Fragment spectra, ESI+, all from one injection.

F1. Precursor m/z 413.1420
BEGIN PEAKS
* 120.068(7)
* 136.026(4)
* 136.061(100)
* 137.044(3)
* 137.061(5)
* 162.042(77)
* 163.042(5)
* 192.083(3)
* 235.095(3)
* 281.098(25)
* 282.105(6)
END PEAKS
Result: C15H20N6O8, [M+H]+: N6-Threonylcarbamoyladenosine or an isomer (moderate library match). C(C)(O)C(NC(=O)Nc1ncnc2c1ncn2C1OC(CO)C(O)C1O)C(=O)O. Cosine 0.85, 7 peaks. Retention 2.3 min.
Peak formulas, by exact mass: 282.105 C7H16N5O7+; 162.042 C6H4N5O+; 137.061 C8H9O2+

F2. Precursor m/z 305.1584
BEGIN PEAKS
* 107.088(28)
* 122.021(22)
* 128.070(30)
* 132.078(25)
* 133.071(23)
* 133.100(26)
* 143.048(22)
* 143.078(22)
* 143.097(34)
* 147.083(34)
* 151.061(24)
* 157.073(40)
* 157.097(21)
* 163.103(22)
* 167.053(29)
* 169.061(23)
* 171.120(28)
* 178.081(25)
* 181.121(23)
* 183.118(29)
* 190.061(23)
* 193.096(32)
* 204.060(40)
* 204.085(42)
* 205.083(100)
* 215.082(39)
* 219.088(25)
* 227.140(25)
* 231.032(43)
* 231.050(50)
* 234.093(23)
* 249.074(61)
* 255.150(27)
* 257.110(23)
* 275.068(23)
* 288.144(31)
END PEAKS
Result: No confident match or formula. Retention 2.9 min.

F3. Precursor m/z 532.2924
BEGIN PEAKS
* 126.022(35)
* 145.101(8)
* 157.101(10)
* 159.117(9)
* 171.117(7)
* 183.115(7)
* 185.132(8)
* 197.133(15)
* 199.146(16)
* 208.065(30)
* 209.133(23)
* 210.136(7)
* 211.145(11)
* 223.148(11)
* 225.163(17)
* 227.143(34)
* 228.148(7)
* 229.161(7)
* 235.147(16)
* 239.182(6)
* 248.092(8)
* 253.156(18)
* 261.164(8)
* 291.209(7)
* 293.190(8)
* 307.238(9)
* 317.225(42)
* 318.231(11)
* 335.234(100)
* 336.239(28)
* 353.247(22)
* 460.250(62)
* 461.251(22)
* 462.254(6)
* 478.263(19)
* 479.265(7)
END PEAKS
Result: C26H46NO8S+; most likely C26H45NO8S as [M+H]+. No structure assigned. Retention 3.5 min.
Structure candidates for C26H45NO8S [M+H]+, most likely first: CC(CCC(=O)NCCS(=O)(=O)O)C1CCC2(O)C3C(O)CC4CC(O)CC(O)C4(C)C3CCC12C (4%); CC(CCC(=O)NCCS(=O)(=O)O)C1CCC2C3C(O)C(O)C4CC(O)CCC4(C)C3CC(O)C12C (in silico) (3%); CC(CCC(=O)NCCS(=O)(=O)O)C1CCC2C3C(O)CC4CC(O)CC(O)C4(C)C3CC(O)C12C (in silico) (3%); other (90%)
Peak formulas, by exact mass: 478.263 C26H40NO5S+ (3 H2O lost); 460.250 C26H38NO4S+ (H8O4 lost); 353.247 C24H33O2+; 335.234 C24H31O+; 317.225 C24H29+; 291.209 C22H27+; 261.164 C20H21+; 248.092 C13H14NO4+; 239.182 C15H27S+; 235.147 C18H19+; 229.161 C13H25OS+; 227.143 C16H19O+; 225.163 C17H21+; 223.148 C17H19+; 209.133 C16H17+; 208.065 C7H14NO4S+; 197.133 C15H17+; 185.132 C14H17+; 171.117 C13H15+; 159.117 C12H15+; 157.101 C12H13+; 145.101 C11H13+; 126.022 C2H8NO3S+

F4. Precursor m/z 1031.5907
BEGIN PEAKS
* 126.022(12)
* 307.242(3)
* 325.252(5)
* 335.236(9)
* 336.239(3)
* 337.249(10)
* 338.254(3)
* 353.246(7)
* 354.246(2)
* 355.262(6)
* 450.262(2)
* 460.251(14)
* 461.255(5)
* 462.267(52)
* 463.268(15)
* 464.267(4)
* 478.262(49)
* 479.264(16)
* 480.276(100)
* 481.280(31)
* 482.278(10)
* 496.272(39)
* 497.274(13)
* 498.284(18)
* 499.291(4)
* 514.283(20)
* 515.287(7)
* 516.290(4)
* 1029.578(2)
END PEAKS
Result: Ion formula C52H91N2O14S2+; adduct and structure open. Retention 4.0 min.
Structure candidates for C26H45NO7S [2M+H]+, most likely first: taurohyocholic acid, CC(CCC(=O)NCCS(=O)(=O)O)C1CCC2C3C(O)C(O)C4CC(O)CCC4(C)C3CCC12C (30%); Taurocholic acid, CC(CCC(=O)NCCS(=O)(=O)O)C1CCC2C3C(O)CC4CC(O)CCC4(C)C3CC(O)C12C (13%); other (57%)
Peak formulas, by exact mass: 337.249 C19H33N2O3+; 126.022 C2H8NO3S+

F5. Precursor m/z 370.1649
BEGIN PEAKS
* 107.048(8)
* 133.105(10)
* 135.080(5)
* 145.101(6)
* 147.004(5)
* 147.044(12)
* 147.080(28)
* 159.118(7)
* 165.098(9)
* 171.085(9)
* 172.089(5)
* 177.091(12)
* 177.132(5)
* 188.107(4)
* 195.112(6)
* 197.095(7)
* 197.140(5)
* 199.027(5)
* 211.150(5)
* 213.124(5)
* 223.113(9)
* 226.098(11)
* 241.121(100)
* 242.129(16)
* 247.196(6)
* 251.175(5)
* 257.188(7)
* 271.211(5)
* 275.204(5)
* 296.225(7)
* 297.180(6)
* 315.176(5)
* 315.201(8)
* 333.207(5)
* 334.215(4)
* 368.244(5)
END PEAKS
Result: No annotation. Retention 4.1 min.

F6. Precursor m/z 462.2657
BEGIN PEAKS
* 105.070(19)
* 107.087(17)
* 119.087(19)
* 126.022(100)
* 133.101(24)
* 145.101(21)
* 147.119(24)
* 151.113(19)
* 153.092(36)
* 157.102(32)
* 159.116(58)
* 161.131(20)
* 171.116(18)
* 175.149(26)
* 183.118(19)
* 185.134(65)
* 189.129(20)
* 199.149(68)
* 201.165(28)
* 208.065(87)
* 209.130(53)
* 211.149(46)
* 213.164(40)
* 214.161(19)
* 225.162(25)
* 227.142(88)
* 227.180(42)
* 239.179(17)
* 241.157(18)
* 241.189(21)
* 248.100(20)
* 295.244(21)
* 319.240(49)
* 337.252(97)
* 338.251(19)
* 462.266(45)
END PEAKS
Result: Level 3: related to the [M+H-2H2O]+ ion of Taurodeoxycholic acid, CC(CCC(=O)NCCS(=O)(=O)O)C1CCC2C3CCC4CC(O)CCC4(C)C3CC(O)C12C, with -H2 (-2.0157 Da). That gives C26H40NO4S+. The formula is firmer than the structure. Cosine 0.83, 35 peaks. Retention 4.2 min.
Peak formulas, by exact mass: 462.266 C26H40NO4S+ precursor; 337.252 C24H33O+; 319.240 C24H31+; 241.157 C17H21O+; 239.179 C18H23+; 227.180 C17H23+; 227.142 C16H19O+; 225.162 C17H21+; 214.161 C12H24NS+; 213.164 C16H21+; 211.149 C16H19+; 208.065 C7H14NO4S+; 199.149 C15H19+; 185.134 C14H17+; 183.118 C14H15+; 175.149 C13H19+; 171.116 C13H15+; 159.116 C12H15+; 157.102 C12H13+; 147.119 C8H19S+; 145.101 C11H13+; 133.101 C10H13+; 126.022 C2H8NO3S+; 119.087 C9H11+; 107.087 C8H11+; 105.070 C8H9+

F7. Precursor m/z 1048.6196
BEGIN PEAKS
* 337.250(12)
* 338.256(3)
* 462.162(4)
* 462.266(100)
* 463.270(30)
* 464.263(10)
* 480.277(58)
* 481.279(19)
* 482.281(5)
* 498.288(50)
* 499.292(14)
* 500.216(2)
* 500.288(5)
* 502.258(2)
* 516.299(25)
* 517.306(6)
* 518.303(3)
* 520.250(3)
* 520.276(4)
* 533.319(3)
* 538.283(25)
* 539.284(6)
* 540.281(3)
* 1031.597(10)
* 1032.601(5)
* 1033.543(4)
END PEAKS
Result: Ion formula C52H94N3O14S2+; adduct and structure open. Another ion of the same compound would help confirm this. Retention 4.2 min.
Peak formulas, by exact mass: 1031.597 C52H91N2O14S2+ (NH3 lost)

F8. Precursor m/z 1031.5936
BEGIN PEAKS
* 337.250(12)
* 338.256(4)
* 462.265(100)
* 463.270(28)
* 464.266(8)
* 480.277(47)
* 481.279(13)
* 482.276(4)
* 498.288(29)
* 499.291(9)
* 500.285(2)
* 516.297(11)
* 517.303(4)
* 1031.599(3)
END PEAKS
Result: Ion formula C52H91N2O14S2+; adduct and structure open. Retention 4.3 min.

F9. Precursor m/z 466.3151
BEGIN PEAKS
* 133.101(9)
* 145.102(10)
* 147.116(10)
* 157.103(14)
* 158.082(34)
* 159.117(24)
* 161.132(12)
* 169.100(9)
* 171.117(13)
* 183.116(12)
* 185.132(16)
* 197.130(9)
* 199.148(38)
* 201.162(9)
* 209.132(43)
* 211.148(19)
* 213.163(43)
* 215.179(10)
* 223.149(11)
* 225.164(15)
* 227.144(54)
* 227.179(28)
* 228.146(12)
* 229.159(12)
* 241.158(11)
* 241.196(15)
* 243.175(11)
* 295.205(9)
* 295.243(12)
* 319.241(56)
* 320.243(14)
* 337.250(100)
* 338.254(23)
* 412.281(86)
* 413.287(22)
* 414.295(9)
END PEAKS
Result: [M+H]+ of glycocholic acid (C26H43NO6); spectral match. CC(CCC(=O)NCC(=O)O)C1CCC2C3C(O)CC4CC(O)CCC4(C)C3CC(O)C12C Isomers are not excluded. Retention 4.6 min.
Peak formulas, by exact mass: 337.250 C24H33O+; 319.241 C24H31+; 243.175 C17H23O+; 241.196 C18H25+; 241.158 C17H21O+; 229.159 C16H21O+; 227.179 C17H23+; 227.144 C16H19O+; 225.164 C17H21+; 223.149 C17H19+; 213.163 C16H21+; 211.148 C16H19+; 209.132 C16H17+; 199.148 C15H19+; 185.132 C14H17+; 183.116 C14H15+; 171.117 C13H15+; 169.100 C13H13+; 161.132 C12H17+; 159.117 C12H15+; 158.082 C7H12NO3+ (piece *C(C)CCC(=O)NCC(=O)O); 147.116 C11H15+; 145.102 C11H13+; 133.101 C10H13+

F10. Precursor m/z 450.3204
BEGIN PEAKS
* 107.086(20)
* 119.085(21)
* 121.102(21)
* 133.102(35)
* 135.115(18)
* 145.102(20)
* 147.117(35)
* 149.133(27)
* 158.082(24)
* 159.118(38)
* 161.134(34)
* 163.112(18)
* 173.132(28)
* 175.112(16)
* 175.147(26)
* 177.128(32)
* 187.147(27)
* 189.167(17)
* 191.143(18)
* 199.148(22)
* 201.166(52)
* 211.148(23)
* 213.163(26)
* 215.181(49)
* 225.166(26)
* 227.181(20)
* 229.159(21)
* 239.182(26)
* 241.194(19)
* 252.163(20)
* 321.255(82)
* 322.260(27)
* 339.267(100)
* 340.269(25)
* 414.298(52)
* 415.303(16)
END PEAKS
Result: Glycoursodeoxycholic acid, C26H43NO5, [M+H]+, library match (level 2). SMILES N(CC(=O)O)C(=O)CCC(C)C1CCC2C3C(O)CC4CC(O)CCC4(C)C3CCC12C Could also be glycodeoxycholic acid (CC(CCC(=O)NCC(=O)O)C1CCC2C3CCC4CC(O)CCC4(C)C3CC(O)C12C). Retention 4.6 min.
Peak formulas, by exact mass: 414.298 C26H40NO3+ (2 H2O lost); 339.267 C24H35O+; 321.255 C24H33+; 241.194 C18H25+; 229.159 C16H21O+; 227.181 C17H23+; 215.181 C16H23+; 213.163 C16H21+; 211.148 C16H19+; 201.166 C15H21+; 199.148 C15H19+; 191.143 C13H19O+; 187.147 C14H19+; 177.128 C12H17O+; 175.147 C13H19+; 173.132 C13H17+; 163.112 C11H15O+; 161.134 C12H17+; 158.082 C7H12NO3+; 149.133 C11H17+; 147.117 C11H15+; 145.102 C11H13+; 133.102 C10H13+; 121.102 C9H13+; 119.085 C9H11+; 107.086 C8H11+

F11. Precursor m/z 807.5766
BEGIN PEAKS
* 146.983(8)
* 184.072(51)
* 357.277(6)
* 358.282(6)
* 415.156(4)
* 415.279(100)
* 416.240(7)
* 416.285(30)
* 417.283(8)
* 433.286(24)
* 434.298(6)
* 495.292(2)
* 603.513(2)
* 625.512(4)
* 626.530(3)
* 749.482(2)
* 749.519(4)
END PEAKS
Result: The ion is best explained as C48H80NaO8+. Retention 5.6 min.
Peak formulas, by exact mass: 625.512 C39H70NaO4+; 415.279 C24H40NaO4+

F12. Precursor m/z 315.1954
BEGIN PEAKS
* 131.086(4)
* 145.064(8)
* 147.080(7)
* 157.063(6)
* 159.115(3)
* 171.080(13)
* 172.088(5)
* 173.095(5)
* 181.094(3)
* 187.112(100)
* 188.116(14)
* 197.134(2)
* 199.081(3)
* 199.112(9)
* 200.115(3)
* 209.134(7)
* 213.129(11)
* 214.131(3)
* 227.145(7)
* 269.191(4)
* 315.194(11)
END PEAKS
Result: [M+H]+ of 1,4a-dimethyl-9-oxo-7-propan-2-yl-3,4,10,10a-tetrahydro-2H-phenanthrene-1-carboxylic acid (C20H26O3); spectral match. CC(C)c1ccc2c(c1)C(=O)CC1C(C)(C(=O)O)CCCC21C. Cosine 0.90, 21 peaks. Retention 5.8 min.
Peak formulas, by exact mass: 315.194 C20H27O3+ precursor; 269.191 C19H25O+ (CH2O2 lost); 227.145 C16H19O+ (C4H8O2 lost); 213.129 C15H17O+; 209.134 C16H17+; 199.112 C14H15O+; 197.134 C15H17+; 187.112 C13H15O+; 173.095 C12H13O+; 171.080 C12H11O+; 159.115 C12H15+; 147.080 C10H11O+; 145.064 C10H9O+; 131.086 C10H11+

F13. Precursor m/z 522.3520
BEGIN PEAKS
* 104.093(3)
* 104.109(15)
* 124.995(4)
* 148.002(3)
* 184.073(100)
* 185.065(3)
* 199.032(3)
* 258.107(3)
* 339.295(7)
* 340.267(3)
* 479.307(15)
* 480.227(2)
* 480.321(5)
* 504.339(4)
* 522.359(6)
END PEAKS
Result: Ion formula C26H53NO7P+; adduct and structure open. Retention 6.1 min.
Peak formulas, by exact mass: 522.359 C26H53NO7P+ precursor; 184.073 C5H15NO4P+

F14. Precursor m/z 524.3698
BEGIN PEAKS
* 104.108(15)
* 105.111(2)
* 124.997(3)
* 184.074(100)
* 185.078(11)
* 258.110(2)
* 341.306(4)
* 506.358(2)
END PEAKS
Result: Lipid: LPC 18:0 (C26H54NO7P, [M+H]+). Retention 6.4 min.
Peak formulas, by exact mass: 184.074 C5H15NO4P+; 104.108 C5H14NO+

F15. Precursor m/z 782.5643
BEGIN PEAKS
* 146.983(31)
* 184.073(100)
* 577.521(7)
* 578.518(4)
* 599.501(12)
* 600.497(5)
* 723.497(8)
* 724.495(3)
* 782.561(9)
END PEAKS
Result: Ion formula C42H82NNaO8P+; adduct and structure open. Retention 9.0 min.
Peak formulas, by exact mass: 782.561 C42H82NNaO8P+ precursor; 723.497 C39H73NaO8P+ (C3H9N lost); 600.497 C36H67NNaO4+

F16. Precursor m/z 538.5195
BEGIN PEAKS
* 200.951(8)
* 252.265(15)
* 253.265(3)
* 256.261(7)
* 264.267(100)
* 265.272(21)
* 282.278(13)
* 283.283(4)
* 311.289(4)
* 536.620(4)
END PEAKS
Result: Fragments are those of a ceramide. Mass fits Cer 18:1;O2/16:0, C34H67NO3, as [M+H]+. Retention 9.4 min.
Peak formulas, by exact mass: 282.278 C18H36NO+; 264.267 C18H34N+

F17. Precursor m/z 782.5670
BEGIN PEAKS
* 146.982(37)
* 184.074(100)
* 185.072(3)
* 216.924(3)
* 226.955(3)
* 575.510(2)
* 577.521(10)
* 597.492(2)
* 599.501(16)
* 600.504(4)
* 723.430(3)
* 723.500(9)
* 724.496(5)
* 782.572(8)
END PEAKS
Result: Ion formula C42H82NNaO8P+; adduct and structure open. Retention 9.6 min.
Peak formulas, by exact mass: 782.572 C42H82NNaO8P+ precursor; 723.500 C39H73NaO8P+ (C3H9N lost); 146.982 C2H5NaO4P+

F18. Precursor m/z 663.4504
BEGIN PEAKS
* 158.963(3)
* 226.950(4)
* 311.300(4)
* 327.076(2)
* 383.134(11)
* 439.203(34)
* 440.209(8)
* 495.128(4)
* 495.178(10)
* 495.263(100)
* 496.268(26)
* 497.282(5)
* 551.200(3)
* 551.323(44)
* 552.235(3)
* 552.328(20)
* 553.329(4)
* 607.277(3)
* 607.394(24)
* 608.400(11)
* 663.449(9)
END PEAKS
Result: Neutral formula C42H63O4P ([M+H]+); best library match Tris(2,4-di-tert-butylphenyl)phosphate, SMILES CC(C)(C)c1ccc(OP(=O)(Oc2ccc(C(C)(C)C)cc2C(C)(C)C)Oc2ccc(C(C)(C)C)cc2C(C)(C)C)c(C(C)(C)C)c1. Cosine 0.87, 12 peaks. Retention 9.8 min.
Peak formulas, by exact mass: 663.449 C42H64O4P+ precursor; 607.394 C38H56O4P+ (C4H8 lost); 495.263 C30H40O4P+; 439.203 C26H32O4P+; 327.076 C18H16O4P+

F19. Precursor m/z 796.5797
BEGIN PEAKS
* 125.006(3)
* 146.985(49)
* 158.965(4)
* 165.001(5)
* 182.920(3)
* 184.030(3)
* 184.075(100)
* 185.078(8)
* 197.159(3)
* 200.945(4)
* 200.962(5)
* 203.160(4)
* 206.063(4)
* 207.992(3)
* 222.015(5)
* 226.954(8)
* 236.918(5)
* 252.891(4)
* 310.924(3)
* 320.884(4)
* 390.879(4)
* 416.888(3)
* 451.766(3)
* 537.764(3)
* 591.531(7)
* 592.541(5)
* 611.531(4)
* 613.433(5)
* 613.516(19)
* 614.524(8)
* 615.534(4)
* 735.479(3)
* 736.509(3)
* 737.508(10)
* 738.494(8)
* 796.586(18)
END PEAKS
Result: Best ion formula, uncertain: C45H83NO8P+. Retention 12.3 min.
Peak formulas, by exact mass: 796.586 C45H83NO8P+ precursor; 737.508 C42H74O8P+ (C3H9N lost); 615.534 C40H71O4+; 222.015 C6H9NO6P+; 146.985 C4H4O4P+

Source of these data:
Source given for the study: animalia
Acquired on: maXis
Preparation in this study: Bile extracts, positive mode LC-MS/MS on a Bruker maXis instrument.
Method: positive mode LC-MS/MS, maXis
Material: bile
Dataset: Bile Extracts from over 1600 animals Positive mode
Keywords: Bile Acids, Animals, Bile Salts
MassIVE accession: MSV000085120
